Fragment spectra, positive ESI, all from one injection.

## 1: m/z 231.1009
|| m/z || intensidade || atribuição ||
|| 185.096 || 100 || C13H13O+ (CH2O2 lost) ||
|| 170.072 || 35 ||  ||
|| 231.101 || 32 || C14H15O3+ (precursor) ||
|| 153.070 || 18 || C12H9+ (C2H6O3 lost) ||
|| 154.077 || 10 ||  ||
|| 141.070 || 10 || C11H9+ (C3H6O3 lost) ||
|| 152.061 || 9 ||  ||
|| 169.065 || 9 || C12H9O+ (C2H6O2 lost) ||
|| 155.085 || 6 || C12H11+ (C2H4O3 lost) ||
|| 115.055 || 6 || C9H7+ ||
Annotation?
The ion is C14H15O3+. Likely class: Naphthalenes. Estimated probability 1.00. Retention time: 24 s.

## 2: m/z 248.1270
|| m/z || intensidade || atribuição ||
|| 185.096 || 100 || C13H13O+ (CH5NO2 lost) ||
|| 231.102 || 65 || C14H15O3+ (NH3 lost) ||
|| 170.073 || 19 ||  ||
|| 153.069 || 8 || C12H9+ (C2H9NO3 lost) ||
|| 248.129 || 6 || C14H18NO3+ (precursor) ||
|| 154.077 || 6 ||  ||
What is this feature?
The ion is C14H18NO3+. Likely class: Naphthalenes. Estimated probability 1.00. Retention time: 24 s.

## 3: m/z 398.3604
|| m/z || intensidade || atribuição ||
|| 100.113 || 100 || C6H14N+ ||
|| 398.361 || 83 || C24H48NO3+ (precursor) ||
|| 119.087 || 67 || C9H11+ ||
|| 120.091 || 44 ||  ||
|| 264.133 || 26 ||  ||
|| 338.216 || 17 ||  ||
|| 263.127 || 15 ||  ||
|| 83.088 || 10 ||  ||
|| 363.284 || 8 ||  ||
|| 135.082 || 7 ||  ||
Annotation?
The ion is C24H48NO3+. Estimated probability 0.98. Retention time: 55 s.

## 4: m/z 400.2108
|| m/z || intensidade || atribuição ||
|| 400.213 || 100 || C23H30NO5+ (precursor) ||
|| 233.119 || 89 || C14H17O3+ ||
|| 133.065 || 87 || C9H9O+ ||
|| 187.111 || 78 || C13H15O+ ||
|| 119.087 || 50 || C9H11+ ||
|| 159.117 || 50 || C12H15+ ||
|| 344.134 || 30 ||  ||
|| 383.184 || 24 || C23H27O5+ (NH3 lost) ||
|| 88.077 || 17 ||  ||
|| 169.099 || 17 ||  ||
What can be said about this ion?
Ion C23H30NO5+, likely [M+NH4]+ of C23H26O5; structure open. Estimated probability 0.91. Retention time: 58 s.

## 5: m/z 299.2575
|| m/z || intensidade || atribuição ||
|| 281.248 || 100 || C18H33O2+ (H2O lost) ||
|| 130.939 || 40 ||  ||
|| 187.001 || 36 ||  ||
|| 263.236 || 17 || C18H31O+ (2 H2O lost) ||
|| 239.141 || 10 ||  ||
|| 245.225 || 10 || C18H29+ (3 H2O lost) ||
|| 81.071 || 8 || C6H9+ ||
|| 109.100 || 8 || C8H13+ ||
|| 95.090 || 8 ||  ||
|| 127.113 || 8 || C8H15O+ ||
Which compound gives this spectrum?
The ion is C18H35O3+. Likely class: Fatty Acyls. Estimated probability 1.00. Retention time: 60 s.
Possible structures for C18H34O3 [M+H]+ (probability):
- 10-Oxooctadecanoic acid, CCCCCCCCC(=O)CCCCCCCCC(=O)O, p=12%
- 9-Oxooctadecanoic acid, CCCCCCCCCC(=O)CCCCCCCC(=O)O, p=6%
- FA 18:1+1O, CCCCCCCCC1OC1CCCCCCCC(=O)O, p=6%
- 11-Oxooctadecanoic acid, CCCCCCCC(=O)CCCCCCCCCC(=O)O, p=6%
- 8-oxo-octadecanoic acid, CCCCCCCCCCC(=O)CCCCCCC(=O)O, p=4%
- other, p=66%

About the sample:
Sample origin: Homo sapiens
Study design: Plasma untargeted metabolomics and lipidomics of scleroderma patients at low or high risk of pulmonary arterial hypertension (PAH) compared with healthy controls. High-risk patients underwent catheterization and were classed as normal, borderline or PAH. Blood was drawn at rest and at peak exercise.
Treatment: peak exercise
Material: plasma
Method: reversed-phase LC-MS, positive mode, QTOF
Clinical group: scleroderma with PAH
Project: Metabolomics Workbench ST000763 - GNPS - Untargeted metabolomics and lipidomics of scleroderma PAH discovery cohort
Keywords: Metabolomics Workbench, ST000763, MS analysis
